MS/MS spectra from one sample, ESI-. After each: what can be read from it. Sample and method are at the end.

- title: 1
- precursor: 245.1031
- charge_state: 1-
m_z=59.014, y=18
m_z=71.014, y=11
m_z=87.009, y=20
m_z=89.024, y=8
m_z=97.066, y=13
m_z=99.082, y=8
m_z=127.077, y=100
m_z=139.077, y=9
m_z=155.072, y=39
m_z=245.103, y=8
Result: C11H17O6-; most likely C11H18O6 as [M-H]-. No structure assigned. Energy setting: 27.5.
Peak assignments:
59.014 C2H3O2- loss of C9H14O4
71.014 C3H3O2- loss of C8H14O4
87.009 C3H3O3- loss of C8H14O3
89.024 C3H5O3- loss of C8H12O3
97.066 C6H9O- loss of C5H8O5
99.082 C6H11O- loss of C5H6O5
127.077 C7H11O2- loss of C4H6O4
139.077 C8H11O2- loss of C3H6O4
155.072 C8H11O3- loss of C3H6O3
245.103 precursor

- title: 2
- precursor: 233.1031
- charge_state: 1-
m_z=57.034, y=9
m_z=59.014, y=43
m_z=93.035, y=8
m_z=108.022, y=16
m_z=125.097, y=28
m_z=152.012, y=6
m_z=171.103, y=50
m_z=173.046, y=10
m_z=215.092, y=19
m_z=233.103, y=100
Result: Ion formula C10H17O6-; adduct and structure open. Energy setting: 27.5.
Peak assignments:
57.034 C3H5O- loss of C7H12O5
59.014 C2H3O2- loss of C8H14O4
93.035 C6H5O- loss of C4H12O5
108.022 C6H4O2-•
125.097 C8H13O- loss of C2H4O5
171.103 C9H15O3- loss of CH2O3
173.046 C7H9O5- loss of C3H8O
215.092 C10H15O5- loss of H2O
233.103 precursor

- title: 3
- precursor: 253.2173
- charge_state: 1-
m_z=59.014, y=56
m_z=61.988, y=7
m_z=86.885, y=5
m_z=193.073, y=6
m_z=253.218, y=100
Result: Ion formula C16H29O2-; adduct and structure open. Energy setting: 27.5.
Peak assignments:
59.014 C2H3O2- loss of C14H26
253.218 precursor

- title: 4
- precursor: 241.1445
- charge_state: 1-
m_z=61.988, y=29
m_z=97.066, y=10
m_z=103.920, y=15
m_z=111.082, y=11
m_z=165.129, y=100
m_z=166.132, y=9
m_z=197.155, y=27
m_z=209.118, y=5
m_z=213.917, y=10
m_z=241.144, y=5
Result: Ion formula C13H21O4-; adduct and structure open. Energy setting: 27.5.
Peak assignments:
97.066 C6H9O- loss of C7H12O3
111.082 C7H11O- loss of C6H10O3
165.129 C11H17O- loss of C2H4O3
197.155 C12H21O2- loss of CO2
209.118 C12H17O3- loss of CH4O
241.144 precursor

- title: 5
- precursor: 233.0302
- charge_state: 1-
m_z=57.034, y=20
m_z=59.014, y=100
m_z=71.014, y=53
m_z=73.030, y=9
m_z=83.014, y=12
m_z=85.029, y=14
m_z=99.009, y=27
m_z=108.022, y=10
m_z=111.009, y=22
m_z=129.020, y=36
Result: C8H9O8-; most likely C8H10O8 as [M-H]-. No structure assigned. Energy setting: 27.5.
Peak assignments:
57.034 C3H5O- loss of C5H4O7
59.014 C2H3O2- loss of C6H6O6
71.014 C3H3O2- loss of C5H6O6
73.030 C3H5O2- loss of C5H4O6
83.014 C4H3O2- loss of C4H6O6
85.029 C4H5O2- loss of C4H4O6
99.009 C4H3O3- loss of C4H6O5
111.009 C5H3O3- loss of C3H6O5
129.020 C5H5O4- loss of C3H4O4

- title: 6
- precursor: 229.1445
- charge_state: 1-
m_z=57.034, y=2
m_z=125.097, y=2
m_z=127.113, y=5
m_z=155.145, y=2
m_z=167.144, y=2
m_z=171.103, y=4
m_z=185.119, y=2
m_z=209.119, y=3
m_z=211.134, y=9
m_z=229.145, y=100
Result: Ion formula C12H21O4-; adduct and structure open. Energy setting: 27.5.
Peak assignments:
57.034 C3H5O- loss of C9H16O3
125.097 C8H13O- loss of C4H8O3
127.113 C8H15O- loss of C4H6O3
155.145 C10H19O- loss of C2H2O3
167.144 C11H19O- loss of CH2O3
171.103 C9H15O3- loss of C3H6O
185.119 C10H17O3- loss of C2H4O
211.134 C12H19O3- loss of H2O
229.145 precursor

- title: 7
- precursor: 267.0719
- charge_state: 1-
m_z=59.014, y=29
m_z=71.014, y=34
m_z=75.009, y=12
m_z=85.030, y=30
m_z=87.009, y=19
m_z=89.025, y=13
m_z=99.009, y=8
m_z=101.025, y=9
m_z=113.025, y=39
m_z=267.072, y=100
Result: Ion formula C9H15O9-; adduct and structure open. Energy setting: 27.5.
Peak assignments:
59.014 C2H3O2-
71.014 C3H3O2- loss of C6H12O7
75.009 C2H3O3- loss of C7H12O6
85.030 C4H5O2- loss of C5H10O7
87.009 C3H3O3- loss of C6H12O6
89.025 C3H5O3- loss of C6H10O6
99.009 C4H3O3- loss of C5H12O6
101.025 C4H5O3- loss of C5H10O6
113.025 C5H5O3- loss of C4H10O6
267.072 precursor

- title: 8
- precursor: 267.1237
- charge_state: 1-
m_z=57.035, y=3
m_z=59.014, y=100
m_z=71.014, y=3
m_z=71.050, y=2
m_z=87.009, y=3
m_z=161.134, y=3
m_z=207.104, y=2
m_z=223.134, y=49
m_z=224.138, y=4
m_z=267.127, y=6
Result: C14H19O5-; most likely C14H20O5 as [M-H]-. No structure assigned. Energy setting: 27.5.
Peak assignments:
59.014 C2H3O2-
223.134 C13H19O3- loss of CO2

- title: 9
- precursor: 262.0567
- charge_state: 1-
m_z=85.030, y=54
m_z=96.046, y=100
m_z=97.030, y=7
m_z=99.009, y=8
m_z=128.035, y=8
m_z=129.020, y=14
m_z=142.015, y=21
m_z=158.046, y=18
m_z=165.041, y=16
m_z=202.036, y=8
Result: C9H12NO8-; most likely C9H13NO8 as [M-H]-. No structure assigned. Energy setting: 27.5.
Structure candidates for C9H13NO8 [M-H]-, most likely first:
0.27 Ascorbalamic acid, O=C(O)C1CC(O)(C2(O)OCC(O)C2O)C(=O)N1
0.05 O=C1NC(=O)C(C2OC(CO)C(O)C(O)C2O)O1
0.68 not listed
Peak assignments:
85.030 C4H5O2- loss of C5H7NO6
96.046 C5H6NO- loss of C4H6O7
97.030 C5H5O2- loss of C4H7NO6
99.009 C4H3O3- loss of C5H9NO5
128.035 C5H6NO3- loss of C4H6O5
129.020 C5H5O4- loss of C4H7NO4
142.015 C5H4NO4- loss of C4H8O4
158.046 C6H8NO4- loss of C3H4O4
165.041 C5H9O6- loss of C4H3NO2
202.036 C7H8NO6- loss of C2H4O2

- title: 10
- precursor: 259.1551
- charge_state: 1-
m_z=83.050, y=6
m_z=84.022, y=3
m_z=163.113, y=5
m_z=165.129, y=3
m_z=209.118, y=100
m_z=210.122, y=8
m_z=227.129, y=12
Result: C13H23O5-; most likely C13H24O5 as [M-H]-. No structure assigned. Energy setting: 27.5.
Peak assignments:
83.050 C5H7O- loss of C8H16O4
163.113 C11H15O- loss of C2H8O4
209.118 C12H17O3- loss of CH6O2
227.129 C12H19O4- loss of CH4O

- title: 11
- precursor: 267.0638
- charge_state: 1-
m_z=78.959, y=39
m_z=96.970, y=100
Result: C9H16O7P-; most likely C9H17O7P as [M-H]-. No structure assigned. Energy setting: 27.5.
Peak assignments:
78.959 O3P- loss of C9H16O4
96.970 H2O4P- loss of C9H14O3

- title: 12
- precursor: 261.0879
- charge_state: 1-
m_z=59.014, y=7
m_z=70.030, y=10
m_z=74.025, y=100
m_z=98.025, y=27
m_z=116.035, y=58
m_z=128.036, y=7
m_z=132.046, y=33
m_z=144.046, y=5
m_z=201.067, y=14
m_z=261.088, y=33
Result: Ion formula C13H13N2O4-; adduct and structure open. Energy setting: 27.5.
Peak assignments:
59.014 C2H3O2-
70.030 C3H4NO- loss of C10H9NO3
74.025 C2H4NO2- loss of C11H9NO2
98.025 C4H4NO2- loss of C9H9NO2
116.035 C4H6NO3- loss of C9H7NO
128.036 C5H6NO3- loss of C8H7NO
132.046 C8H6NO- loss of C5H7NO3
144.046 C9H6NO- loss of C4H7NO3
201.067 C11H9N2O2- loss of C2H4O2
261.088 precursor

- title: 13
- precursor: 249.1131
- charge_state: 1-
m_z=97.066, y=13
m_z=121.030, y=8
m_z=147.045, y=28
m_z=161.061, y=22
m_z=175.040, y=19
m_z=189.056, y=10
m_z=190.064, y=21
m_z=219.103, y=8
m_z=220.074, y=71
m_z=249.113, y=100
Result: C14H17O4-; most likely C14H18O4 as [M-H]-. No structure assigned. Energy setting: 27.5.
Peak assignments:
97.066 C6H9O- loss of C8H8O3
121.030 C7H5O2- loss of C7H12O2
147.045 C9H7O2- loss of C5H10O2
161.061 C10H9O2- loss of C4H8O2
175.040 C10H7O3- loss of C4H10O
189.056 C11H9O3- loss of C3H8O
190.064 C11H10O3-•
219.103 C13H15O3- loss of CH2O
220.074 C12H12O4-•
249.113 precursor

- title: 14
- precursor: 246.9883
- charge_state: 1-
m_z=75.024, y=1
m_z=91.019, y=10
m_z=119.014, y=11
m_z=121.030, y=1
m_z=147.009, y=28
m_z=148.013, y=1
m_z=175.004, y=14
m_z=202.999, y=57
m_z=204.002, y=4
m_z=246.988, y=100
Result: Level 3: related to the [M-H]- ion of Brevifolincarboxylic acid, O=C1CC(C(=O)O)c2c1oc(=O)c1cc(O)c(O)c(O)c21, with -C2H4O (-44.0262 Da). (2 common, 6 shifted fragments) Ion C11H3O7-, neutral C11H4O7. The scaffold is a hypothesis. Energy setting: 27.5.

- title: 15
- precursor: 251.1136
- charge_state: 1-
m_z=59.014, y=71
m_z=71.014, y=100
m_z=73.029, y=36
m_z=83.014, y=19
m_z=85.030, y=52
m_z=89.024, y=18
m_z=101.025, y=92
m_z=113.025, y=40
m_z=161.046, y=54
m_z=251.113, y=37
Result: C10H19O7-; most likely C10H20O7 as [M-H]-. No structure assigned. Energy setting: 27.5.
Peak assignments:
59.014 C2H3O2- loss of C8H16O5
71.014 C3H3O2- loss of C7H16O5
73.029 C3H5O2- loss of C7H14O5
83.014 C4H3O2- loss of C6H16O5
85.030 C4H5O2- loss of C6H14O5
89.024 C3H5O3- loss of C7H14O4
101.025 C4H5O3- loss of C6H14O4
113.025 C5H5O3- loss of C5H14O4
161.046 C6H9O5- loss of C4H10O2
251.113 precursor

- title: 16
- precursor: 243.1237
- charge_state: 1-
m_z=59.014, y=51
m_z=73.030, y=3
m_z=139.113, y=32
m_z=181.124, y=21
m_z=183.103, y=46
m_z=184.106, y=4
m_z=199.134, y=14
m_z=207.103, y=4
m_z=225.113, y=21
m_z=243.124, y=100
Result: Ion formula C12H19O5-; adduct and structure open. Energy setting: 27.5.
Peak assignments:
59.014 C2H3O2- loss of C10H16O3
73.030 C3H5O2- loss of C9H14O3
139.113 C9H15O- loss of C3H4O4
181.124 C11H17O2- loss of CH2O3
183.103 C10H15O3- loss of C2H4O2
199.134 C11H19O3- loss of CO2
207.103 C12H15O3- loss of 2 H2O
225.113 C12H17O4- loss of H2O
243.124 precursor

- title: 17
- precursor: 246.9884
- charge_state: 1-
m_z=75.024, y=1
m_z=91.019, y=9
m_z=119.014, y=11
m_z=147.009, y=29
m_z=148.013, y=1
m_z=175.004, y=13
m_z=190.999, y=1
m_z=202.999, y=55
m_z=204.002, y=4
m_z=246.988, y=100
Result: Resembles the [M-H]- spectrum of Brevifolincarboxylic acid (O=C1CC(C(=O)O)c2c1oc(=O)c1cc(O)c(O)c(O)c21, m/z 291.0146); the precursor differs by -C2H4O. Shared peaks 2, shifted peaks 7. That gives C11H4O7 ([M-H]-). Treat the relationship as a lead only. Energy setting: 27.5.

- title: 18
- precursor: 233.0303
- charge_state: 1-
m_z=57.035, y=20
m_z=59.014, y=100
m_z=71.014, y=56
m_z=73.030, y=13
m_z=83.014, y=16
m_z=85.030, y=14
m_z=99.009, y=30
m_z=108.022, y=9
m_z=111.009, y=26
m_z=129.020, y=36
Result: C8H9O8-; most likely C8H10O8 as [M-H]-. No structure assigned. Energy setting: 27.5.
Peak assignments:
57.035 C3H5O- loss of C5H4O7
59.014 C2H3O2- loss of C6H6O6
71.014 C3H3O2- loss of C5H6O6
73.030 C3H5O2- loss of C5H4O6
83.014 C4H3O2- loss of C4H6O6
85.030 C4H5O2- loss of C4H4O6
99.009 C4H3O3- loss of C4H6O5
111.009 C5H3O3- loss of C3H6O5
129.020 C5H5O4- loss of C3H4O4

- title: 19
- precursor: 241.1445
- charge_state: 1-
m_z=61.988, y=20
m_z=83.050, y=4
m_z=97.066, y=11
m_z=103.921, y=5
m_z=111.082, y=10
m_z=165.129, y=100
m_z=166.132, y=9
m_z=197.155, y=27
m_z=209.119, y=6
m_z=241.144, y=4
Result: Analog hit: 9-methoxycarbonyldec-9-enoic acid | C=C(CCCCCCCC(=O)O)C(=O)OC | [M-H]- | delta +14.0157 | +CH2. (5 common, 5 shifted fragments) So [M-H]- of C13H22O4. Treat the relationship as a lead only. Energy setting: 27.5.
Peak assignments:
83.050 C5H7O- loss of C8H14O3
97.066 C6H9O- loss of C7H12O3
111.082 C7H11O- loss of C6H10O3
165.129 C11H17O- loss of C2H4O3
209.119 C12H17O3- loss of CH4O
241.144 precursor

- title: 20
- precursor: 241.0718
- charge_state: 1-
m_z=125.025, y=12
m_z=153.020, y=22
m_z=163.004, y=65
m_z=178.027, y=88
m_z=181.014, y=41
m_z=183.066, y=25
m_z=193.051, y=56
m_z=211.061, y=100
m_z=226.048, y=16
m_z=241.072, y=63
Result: Ion formula C11H13O6-; adduct and structure open. Energy setting: 27.5.
Peak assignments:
125.025 C6H5O3- loss of C5H8O3
153.020 C7H5O4- loss of C4H8O2
178.027 C9H6O4-•
181.014 C8H5O5- loss of C3H8O
183.066 C9H11O4- loss of C2H2O2
193.051 C10H9O4- loss of CH4O2
211.061 C10H11O5- loss of CH2O
226.048 C10H10O6-•
241.072 precursor

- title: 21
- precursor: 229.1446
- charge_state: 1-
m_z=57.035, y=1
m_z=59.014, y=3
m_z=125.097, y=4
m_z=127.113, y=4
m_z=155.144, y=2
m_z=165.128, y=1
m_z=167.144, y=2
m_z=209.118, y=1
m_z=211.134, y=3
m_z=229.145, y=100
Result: Ion formula C12H21O4-; adduct and structure open. Energy setting: 27.5.
Peak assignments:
57.035 C3H5O- loss of C9H16O3
59.014 C2H3O2- loss of C10H18O2
125.097 C8H13O- loss of C4H8O3
127.113 C8H15O- loss of C4H6O3
155.144 C10H19O- loss of C2H2O3
165.128 C11H17O- loss of CH2O2 + H2O
167.144 C11H19O- loss of CH2O3
211.134 C12H19O3- loss of H2O
229.145 precursor

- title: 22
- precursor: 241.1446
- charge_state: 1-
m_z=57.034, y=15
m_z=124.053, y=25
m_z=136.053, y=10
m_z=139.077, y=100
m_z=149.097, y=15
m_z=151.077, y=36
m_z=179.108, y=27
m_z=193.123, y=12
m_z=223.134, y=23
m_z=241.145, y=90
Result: C13H21O4-; most likely C13H22O4 as [M-H]-. No structure assigned. Energy setting: 27.5.
Peak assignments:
57.034 C3H5O- loss of C10H16O3
124.053 C7H8O2-•
136.053 C8H8O2-•
139.077 C8H11O2- loss of C5H10O2
149.097 C10H13O- loss of C3H8O3
151.077 C9H11O2- loss of C4H10O2
179.108 C11H15O2- loss of C2H6O2
193.123 C12H17O2- loss of CH4O2
223.134 C13H19O3- loss of H2O
241.145 precursor

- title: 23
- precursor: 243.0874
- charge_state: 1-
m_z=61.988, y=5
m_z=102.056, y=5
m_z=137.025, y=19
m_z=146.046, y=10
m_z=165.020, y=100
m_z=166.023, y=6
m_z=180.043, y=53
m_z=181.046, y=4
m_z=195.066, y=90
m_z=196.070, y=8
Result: Ion formula C11H15O6-; adduct and structure open. Energy setting: 27.5.
Peak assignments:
137.025 C7H5O3- loss of C4H10O3
165.020 C8H5O4- loss of C3H10O2
180.043 C9H8O4-•
195.066 C10H11O4- loss of CH4O2

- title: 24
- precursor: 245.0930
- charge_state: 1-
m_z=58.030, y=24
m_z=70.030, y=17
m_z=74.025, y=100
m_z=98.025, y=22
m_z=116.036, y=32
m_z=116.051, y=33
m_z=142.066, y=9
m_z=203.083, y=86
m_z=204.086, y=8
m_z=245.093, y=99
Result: Neutral formula C13H14N2O3 ([M-H]-); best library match N-Acetyltryptophan, SMILES c1cccc2[nH]cc(CC(NC(C)=O)C(=O)O)c12. Energy setting: 27.5.
Peak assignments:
58.030 C2H4NO- loss of C11H9NO2
70.030 C3H4NO- loss of C10H9NO2
74.025 C2H4NO2- glycinate
98.025 C4H4NO2- loss of C9H9NO
116.036 C4H6NO3- (*C(NC(C)=O)C(=O)O)
116.051 C8H6N- (*c1c[nH]c2ccccc12)
142.066 C10H8N- loss of C3H5NO3
203.083 C11H11N2O2- loss of C2H2O
245.093 precursor

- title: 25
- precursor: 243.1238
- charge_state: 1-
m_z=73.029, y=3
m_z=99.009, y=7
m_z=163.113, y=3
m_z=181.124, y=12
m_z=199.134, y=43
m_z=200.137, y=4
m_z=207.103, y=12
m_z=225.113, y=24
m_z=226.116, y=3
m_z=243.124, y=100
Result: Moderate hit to 4-Oxododecanedioic acid, O=C(O)CCCCCCCC(=O)CCC(=O)O; C12H20O5 as [M-H]-. The formula is firmer than the structure. Lipid shorthand: FA 12:2;O3. Energy setting: 27.5.
Peak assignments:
99.009 C4H3O3- loss of C8H16O2
163.113 C11H15O- loss of CH4O4
181.124 C11H17O2- loss of CH2O3
199.134 C11H19O3- loss of CO2
207.103 C12H15O3- loss of 2 H2O
225.113 C12H17O4- loss of H2O
243.124 precursor

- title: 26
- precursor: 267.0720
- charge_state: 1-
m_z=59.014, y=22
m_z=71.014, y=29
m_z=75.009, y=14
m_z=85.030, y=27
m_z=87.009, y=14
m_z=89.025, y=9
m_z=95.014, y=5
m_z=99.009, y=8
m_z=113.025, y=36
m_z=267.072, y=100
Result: C9H15O9-; most likely C9H16O9 as [M-H]-. No structure assigned. Energy setting: 27.5.
Structure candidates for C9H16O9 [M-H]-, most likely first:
0.06 O=C(O)C1OC(OCC(O)CO)C(O)C(O)C1O (in silico)
0.05 O=C(O)C1OC(C(O)C(O)CO)C(O)C(O)C1O
0.04 O=C(O)C1OC(OC(CO)CO)C(O)C(O)C1O (in silico)
0.85 not listed
Peak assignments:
59.014 C2H3O2-
71.014 C3H3O2- loss of C6H12O7
75.009 C2H3O3- loss of C7H12O6
85.030 C4H5O2- loss of C5H10O7
87.009 C3H3O3- loss of C6H12O6
89.025 C3H5O3- loss of C6H10O6
95.014 C5H3O2- loss of C4H12O7
99.009 C4H3O3- loss of C5H12O6
113.025 C5H5O3- loss of C4H10O6
267.072 precursor

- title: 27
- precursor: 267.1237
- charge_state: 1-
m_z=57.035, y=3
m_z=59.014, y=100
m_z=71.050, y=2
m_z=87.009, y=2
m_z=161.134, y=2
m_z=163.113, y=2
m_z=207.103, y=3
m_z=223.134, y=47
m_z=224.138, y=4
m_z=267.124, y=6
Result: C14H19O5-; most likely C14H20O5 as [M-H]-. No structure assigned. Energy setting: 27.5.
Peak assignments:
59.014 C2H3O2-
223.134 C13H19O3- loss of CO2
267.124 precursor

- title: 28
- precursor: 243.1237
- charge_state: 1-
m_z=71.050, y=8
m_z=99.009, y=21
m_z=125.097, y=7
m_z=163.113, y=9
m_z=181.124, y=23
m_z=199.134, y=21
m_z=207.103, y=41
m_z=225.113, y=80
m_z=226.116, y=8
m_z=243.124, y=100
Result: C12H20O5, seen as [M-H]-. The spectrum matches 4-Oxododecanedioic acid, C(CCCCCCC(=O)CCC(=O)O)C(=O)O (MSI level 2). Stereochemistry is not determined. Energy setting: 27.5.
Peak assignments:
71.050 C4H7O- loss of C8H12O4
99.009 C4H3O3- (*C(=O)CCC(=O)O)
125.097 C8H13O- loss of C4H6O4
163.113 C11H15O- loss of CH4O4
181.124 C11H17O2- loss of CH2O3
199.134 C11H19O3- loss of CO2
207.103 C12H15O3- loss of 2 H2O
225.113 C12H17O4- loss of H2O
243.124 precursor

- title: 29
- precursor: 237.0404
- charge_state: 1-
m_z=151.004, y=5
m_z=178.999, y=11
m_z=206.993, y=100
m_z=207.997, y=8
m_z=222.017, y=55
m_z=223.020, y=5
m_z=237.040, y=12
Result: C11H9O6-; most likely C11H10O6 as [M-H]-. No structure assigned. Energy setting: 27.5.
Structure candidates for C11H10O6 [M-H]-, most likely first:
0.13 5,7-dihydroxy-6,8-dimethoxychromen-2-one, COc1c(O)c(OC)c2oc(=O)ccc2c1O (in silico)
0.11 6,8-Dihydroxy-5,7-dimethoxycoumarin, COc1c(O)c(OC)c2ccc(=O)oc2c1O
0.76 not listed
Peak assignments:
222.017 C10H6O6-•
237.040 precursor

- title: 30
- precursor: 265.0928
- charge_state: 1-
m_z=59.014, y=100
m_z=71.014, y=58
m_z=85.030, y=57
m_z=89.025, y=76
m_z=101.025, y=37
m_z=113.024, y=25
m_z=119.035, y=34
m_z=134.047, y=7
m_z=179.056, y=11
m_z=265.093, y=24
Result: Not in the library, but it fragments like 2-methylidene-4-[(2R,3R,4S,5S,6R)-3,4,5-trihydroxy-6-(hydroxymethyl)oxan-2-yl]oxybutanoic acid (C=C(CCOC1OC(CO)C(O)C(O)C1O)C(=O)O) offset by -12.0000 = -C. (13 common, 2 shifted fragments) So [M-H]- of C10H18O8. Energy setting: 27.5.
Peak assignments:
59.014 C2H3O2-
71.014 C3H3O2- loss of C7H14O6
85.030 C4H5O2- loss of C6H12O6
89.025 C3H5O3- loss of C7H12O5
101.025 C4H5O3- loss of C6H12O5
113.024 C5H5O3- loss of C5H12O5
119.035 C4H7O4- loss of C6H10O4
265.093 precursor

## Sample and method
Study organism: Quercus aliena var. acutiserrata
Mass spectrometer: Q Exactive
Study: Reference metabolome of Quercus aliena var. acutiserrata, several tissues, redundant spectra removed
